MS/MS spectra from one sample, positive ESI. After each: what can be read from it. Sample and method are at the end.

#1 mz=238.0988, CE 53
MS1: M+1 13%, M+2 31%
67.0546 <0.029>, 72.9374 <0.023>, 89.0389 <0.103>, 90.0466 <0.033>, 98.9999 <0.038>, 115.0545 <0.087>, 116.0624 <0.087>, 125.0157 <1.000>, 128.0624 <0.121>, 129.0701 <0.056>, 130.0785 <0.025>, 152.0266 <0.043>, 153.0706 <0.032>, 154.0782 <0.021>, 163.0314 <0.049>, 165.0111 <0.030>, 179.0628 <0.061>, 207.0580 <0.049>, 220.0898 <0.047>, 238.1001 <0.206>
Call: [M+H]+ of Ketamine (C13H16ClNO); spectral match. CNC1(c2ccccc2Cl)CCCCC1=O No standard was run, so an isomer is possible. Belongs to Benzene and substituted derivatives. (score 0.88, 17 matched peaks). It comes off at 1717 s.
Annotated peaks: m/z 67.0546 C5H7+ | m/z 89.0389 C7H5+ | m/z 98.9999 C5H4Cl+ | m/z 115.0545 C9H7+ | m/z 125.0157 C7H6Cl+ chlorobenzyl | m/z 128.0624 C10H8+• | m/z 129.0701 C10H9+ | m/z 152.0266 C8H7ClN+ (C5H10O lost) | m/z 163.0314 C10H8Cl+ (C3H9NO lost) | m/z 165.0111 C9H6ClO+ (C4H11N lost) | m/z 238.1001 precursor

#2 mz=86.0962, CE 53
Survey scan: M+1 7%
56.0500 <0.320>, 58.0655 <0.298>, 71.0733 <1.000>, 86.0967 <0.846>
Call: Composition C5H12N+; not identified further. Likely class: Organonitrogen compounds. It comes off at 1714 s.
Annotated peaks: m/z 56.0500 C3H6N+ (C2H6 lost) | m/z 58.0655 C3H8N+ (C2H4 lost) | m/z 86.0967 precursor

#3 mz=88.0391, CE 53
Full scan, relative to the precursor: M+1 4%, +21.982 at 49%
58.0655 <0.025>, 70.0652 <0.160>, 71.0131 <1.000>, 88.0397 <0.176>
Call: Composition C3H6NO2+; not identified further. It comes off at 1720 s.
Annotated peaks: m/z 71.0131 C3H3O2+ (NH3 lost) | m/z 88.0397 precursor

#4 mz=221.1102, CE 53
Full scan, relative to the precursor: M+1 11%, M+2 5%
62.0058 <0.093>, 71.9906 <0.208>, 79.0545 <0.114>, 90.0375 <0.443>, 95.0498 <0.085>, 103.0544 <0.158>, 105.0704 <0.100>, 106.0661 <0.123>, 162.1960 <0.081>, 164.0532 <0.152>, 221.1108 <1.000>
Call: [M+H]+ of C12H16N2S: Xylazine, Cc1cccc(C)c1NC1=NCCCS1, or an isomer much like it. Likely class: Benzene and substituted derivatives. It comes off at 1710 s.
Structure candidates for C12H16N2S [M+H]+, most likely first: 48% Xylazine, Cc1cccc(C)c1NC1=NCCCS1 | 52% none of these
Annotated peaks: m/z 62.0058 CH4NS+ | m/z 71.9906 C2H2NS+ | m/z 79.0545 C6H7+ | m/z 90.0375 C3H8NS+ | m/z 103.0544 C8H7+ | m/z 105.0704 C8H9+ | m/z 106.0661 C7H8N+ | m/z 164.0532 C9H10NS+ (C3H7N lost) | m/z 221.1108 precursor

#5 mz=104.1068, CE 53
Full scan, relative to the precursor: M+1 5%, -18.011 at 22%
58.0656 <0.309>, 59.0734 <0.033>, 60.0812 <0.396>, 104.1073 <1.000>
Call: Best structure, with high confidence: Choline, C[N+](C)(C)CCO (C5H14NO, [M]+). Likely class: Organonitrogen compounds. It comes off at 1757 s.
Structure candidates for C5H14NO [M]+, most likely first: 92% Choline, C[N+](C)(C)CCO | 8% none of these
Annotated peaks: m/z 58.0656 C3H8N+ dimethyliminium | m/z 60.0812 C3H10N+ protonated trimethylamine | m/z 104.1073 precursor

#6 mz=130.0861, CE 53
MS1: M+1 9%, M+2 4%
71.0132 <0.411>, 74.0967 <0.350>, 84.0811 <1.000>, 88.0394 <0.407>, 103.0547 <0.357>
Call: Composition C6H12NO2+; not identified further. Likely class: Carboxylic acids and derivatives. It comes off at 1713 s.
Structure candidates for C6H11NO2 [M+H]+, most likely first: 7% Coronamic acid, CCC1CC1(N)C(=O)O | 4% Pipecolic acid, O=C(O)C1CCCCN1 | 3% cycloleucine, NC1(C(=O)O)CCCC1 | 86% none of these
Annotated peaks: m/z 71.0132 C3H3O2+ (C3H9N lost) | m/z 74.0967 C4H12N+ (C2O2 lost) | m/z 84.0811 C5H10N+ (CH2O2 lost) | m/z 88.0394 C3H6NO2+ (C3H6 lost)

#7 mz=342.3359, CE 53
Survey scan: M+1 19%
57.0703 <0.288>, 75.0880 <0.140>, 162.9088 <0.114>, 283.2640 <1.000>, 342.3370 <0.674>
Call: Composition C21H44NO2+; not identified further. It comes off at 1751 s.
Annotated peaks: m/z 57.0703 C4H9+ | m/z 283.2640 C18H35O2+ (C3H9N lost) | m/z 342.3370 precursor

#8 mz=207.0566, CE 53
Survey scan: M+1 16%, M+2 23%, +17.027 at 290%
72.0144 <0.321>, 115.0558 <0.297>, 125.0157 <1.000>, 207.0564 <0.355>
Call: Composition C12H12ClO+; not identified further. Another ion of the same compound would help confirm this. It comes off at 1755 s.
Annotated peaks: m/z 125.0157 C7H6Cl+ (C5H6O lost) | m/z 207.0564 precursor

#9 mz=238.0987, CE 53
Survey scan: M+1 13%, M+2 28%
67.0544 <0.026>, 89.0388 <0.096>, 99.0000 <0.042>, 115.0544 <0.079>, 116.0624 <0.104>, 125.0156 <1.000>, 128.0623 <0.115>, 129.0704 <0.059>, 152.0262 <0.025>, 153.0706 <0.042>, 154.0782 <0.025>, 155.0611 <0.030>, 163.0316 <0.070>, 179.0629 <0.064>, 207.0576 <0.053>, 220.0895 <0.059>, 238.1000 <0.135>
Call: Level 2: Ketamine | C13H16ClNO | [M+H]+ | CNC1(c2ccccc2Cl)CCCCC1=O No standard was run, so an isomer is possible. Compound class: Benzenoids / Benzene and substituted derivatives. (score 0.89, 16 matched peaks). It comes off at 1764 s.
Annotated peaks: m/z 67.0544 C5H7+ | m/z 89.0388 C7H5+ | m/z 99.0000 C5H4Cl+ | m/z 115.0544 C9H7+ | m/z 116.0624 C9H8+• | m/z 125.0156 C7H6Cl+ chlorobenzyl | m/z 128.0623 C10H8+• | m/z 129.0704 C10H9+ | m/z 152.0262 C8H7ClN+ (C5H10O lost) | m/z 163.0316 C10H8Cl+ (C3H9NO lost) | m/z 238.1000 precursor

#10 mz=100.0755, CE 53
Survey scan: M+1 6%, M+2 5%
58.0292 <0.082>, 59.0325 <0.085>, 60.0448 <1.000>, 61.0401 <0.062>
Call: Composition C5H10NO+; not identified further. It comes off at 1704 s.
Annotated peaks: m/z 58.0292 C2H4NO+ (C3H6 lost) | m/z 60.0448 C2H6NO+ (C3H4 lost)

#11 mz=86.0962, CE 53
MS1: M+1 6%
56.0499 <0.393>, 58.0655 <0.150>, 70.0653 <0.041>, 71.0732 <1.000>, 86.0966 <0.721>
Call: Composition C5H12N+; not identified further. Likely class: Organonitrogen compounds. It comes off at 1761 s.
Annotated peaks: m/z 56.0499 C3H6N+ (C2H6 lost) | m/z 58.0655 C3H8N+ (C2H4 lost) | m/z 70.0653 C4H8N+ (CH4 lost) | m/z 86.0966 precursor

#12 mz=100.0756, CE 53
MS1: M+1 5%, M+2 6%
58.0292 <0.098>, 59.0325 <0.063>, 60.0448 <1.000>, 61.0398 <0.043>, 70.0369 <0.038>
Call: Composition C5H10NO+; not identified further. It comes off at 1727 s.
Annotated peaks: m/z 58.0292 C2H4NO+ (C3H6 lost) | m/z 60.0448 C2H6NO+ (C3H4 lost)

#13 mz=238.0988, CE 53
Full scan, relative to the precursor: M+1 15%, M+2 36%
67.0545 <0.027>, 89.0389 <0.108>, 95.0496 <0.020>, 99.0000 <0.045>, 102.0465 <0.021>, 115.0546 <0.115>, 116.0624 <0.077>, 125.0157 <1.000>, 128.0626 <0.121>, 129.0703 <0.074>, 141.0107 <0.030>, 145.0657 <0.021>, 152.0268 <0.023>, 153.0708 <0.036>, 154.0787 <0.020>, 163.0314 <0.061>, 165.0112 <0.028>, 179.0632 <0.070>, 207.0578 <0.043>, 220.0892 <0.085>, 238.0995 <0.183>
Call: [M+H]+, C13H16ClNO, Clc1ccccc1C1(NC)CCCCC1=O, Ketamine [level 2]. Compound class: Benzene and substituted derivatives. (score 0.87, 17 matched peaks). It comes off at 1740 s.
Annotated peaks: m/z 67.0545 C5H7+ | m/z 89.0389 C7H5+ | m/z 99.0000 C5H4Cl+ | m/z 115.0546 C9H7+ | m/z 125.0157 C7H6Cl+ chlorobenzyl | m/z 128.0626 C10H8+• | m/z 129.0703 C10H9+ | m/z 141.0107 C7H6ClO+ (C6H11N lost) | m/z 152.0268 C8H7ClN+ (C5H10O lost) | m/z 163.0314 C10H8Cl+ (C3H9NO lost) | m/z 165.0112 C9H6ClO+ (C4H11N lost) | m/z 238.0995 precursor

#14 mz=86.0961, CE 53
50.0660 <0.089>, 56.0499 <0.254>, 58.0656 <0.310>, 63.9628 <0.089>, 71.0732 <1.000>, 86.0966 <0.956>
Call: Composition C5H12N+; not identified further. Likely class: Organonitrogen compounds. It comes off at 1738 s.
Annotated peaks: m/z 56.0499 C3H6N+ (C2H6 lost) | m/z 58.0656 C3H8N+ (C2H4 lost) | m/z 86.0966 precursor

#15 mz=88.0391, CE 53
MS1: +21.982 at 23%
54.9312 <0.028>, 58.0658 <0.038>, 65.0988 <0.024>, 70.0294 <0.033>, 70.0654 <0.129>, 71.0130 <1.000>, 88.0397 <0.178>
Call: Composition C3H6NO2+; not identified further. It comes off at 1768 s.
Annotated peaks: m/z 71.0130 C3H3O2+ (NH3 lost) | m/z 88.0397 precursor

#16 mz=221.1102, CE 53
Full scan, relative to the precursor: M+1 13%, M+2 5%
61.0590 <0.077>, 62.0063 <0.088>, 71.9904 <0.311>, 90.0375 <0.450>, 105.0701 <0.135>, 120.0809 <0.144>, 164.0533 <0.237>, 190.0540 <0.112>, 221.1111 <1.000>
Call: Tentative: Xylazine (C12H16N2S, [M+H]+), c1ccc(C)c(NC2=NCCCS2)c1C, or a close isomer. (Benzene and substituted derivatives). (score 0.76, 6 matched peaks). It comes off at 1734 s.
Annotated peaks: m/z 62.0063 CH4NS+ | m/z 71.9904 C2H2NS+ | m/z 90.0375 C3H8NS+ | m/z 105.0701 C8H9+ | m/z 120.0809 C8H10N+ | m/z 164.0533 C9H10NS+ (C3H7N lost) | m/z 221.1111 precursor

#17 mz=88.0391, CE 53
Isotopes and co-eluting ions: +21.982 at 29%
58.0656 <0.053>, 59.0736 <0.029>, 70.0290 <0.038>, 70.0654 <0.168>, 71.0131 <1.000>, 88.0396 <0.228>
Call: Composition C3H6NO2+; not identified further. It comes off at 1744 s.
Annotated peaks: m/z 71.0131 C3H3O2+ (NH3 lost) | m/z 88.0396 precursor

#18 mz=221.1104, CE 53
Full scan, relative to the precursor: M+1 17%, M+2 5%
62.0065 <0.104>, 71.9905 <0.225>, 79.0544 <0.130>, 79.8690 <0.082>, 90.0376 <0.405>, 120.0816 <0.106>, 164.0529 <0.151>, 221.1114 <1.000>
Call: [M+H]+ of C12H16N2S: Xylazine, Cc1cccc(C)c1NC1=NCCCS1, or an isomer much like it. Likely class: Benzene and substituted derivatives. It comes off at 1758 s.
Structure candidates for C12H16N2S [M+H]+, most likely first: 47% Xylazine, Cc1cccc(C)c1NC1=NCCCS1 | 53% none of these
Annotated peaks: m/z 62.0065 CH4NS+ | m/z 71.9905 C2H2NS+ | m/z 79.0544 C6H7+ | m/z 90.0376 C3H8NS+ | m/z 120.0816 C8H10N+ | m/z 164.0529 C9H10NS+ (C3H7N lost) | m/z 221.1114 precursor

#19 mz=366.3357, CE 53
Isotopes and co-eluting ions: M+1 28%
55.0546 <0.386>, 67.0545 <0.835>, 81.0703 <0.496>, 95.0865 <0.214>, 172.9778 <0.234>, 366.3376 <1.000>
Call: Composition C23H44NO2+; not identified further. It comes off at 1724 s.
Annotated peaks: m/z 55.0546 C4H7+ | m/z 67.0545 C5H7+ | m/z 81.0703 C6H9+ | m/z 95.0865 C7H11+ | m/z 366.3376 precursor

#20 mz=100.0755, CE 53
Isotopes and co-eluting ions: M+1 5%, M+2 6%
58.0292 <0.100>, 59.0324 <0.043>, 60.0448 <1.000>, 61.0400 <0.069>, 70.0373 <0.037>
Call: Composition C5H10NO+; not identified further. It comes off at 1751 s.
Annotated peaks: m/z 58.0292 C2H4NO+ (C3H6 lost) | m/z 60.0448 C2H6NO+ (C3H4 lost)

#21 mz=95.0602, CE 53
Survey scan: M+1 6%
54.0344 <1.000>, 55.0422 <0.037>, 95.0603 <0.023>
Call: Composition C5H7N2+; not identified further. It comes off at 1720 s.
Annotated peaks: m/z 54.0344 C3H4N+ (C2H3N lost) | m/z 95.0603 precursor

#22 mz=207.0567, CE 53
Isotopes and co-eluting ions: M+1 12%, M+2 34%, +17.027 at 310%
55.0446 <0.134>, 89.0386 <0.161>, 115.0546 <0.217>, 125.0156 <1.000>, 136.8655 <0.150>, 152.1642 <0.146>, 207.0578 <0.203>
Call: Ion formula probably C12H12ClO+. It comes off at 1721 s.
Annotated peaks: m/z 89.0386 C7H5+ | m/z 115.0546 C9H7+ (C3H5ClO lost) | m/z 125.0156 C7H6Cl+ (C5H6O lost) | m/z 207.0578 precursor

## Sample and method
Source: Rattus norvegicus
Instrument: Thermo Q Exactive Orbitrap
Preparation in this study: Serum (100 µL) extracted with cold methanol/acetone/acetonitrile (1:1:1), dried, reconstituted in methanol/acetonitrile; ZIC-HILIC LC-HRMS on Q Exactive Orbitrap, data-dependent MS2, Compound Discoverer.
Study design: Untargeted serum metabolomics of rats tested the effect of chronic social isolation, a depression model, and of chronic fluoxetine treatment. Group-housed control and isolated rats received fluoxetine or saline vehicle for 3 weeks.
Sample metadata: material: serum; health: chronic social isolation (depression model); time: 3 weeks treatment; treatment: fluoxetine; dose: 15 mg/kg/day
Project: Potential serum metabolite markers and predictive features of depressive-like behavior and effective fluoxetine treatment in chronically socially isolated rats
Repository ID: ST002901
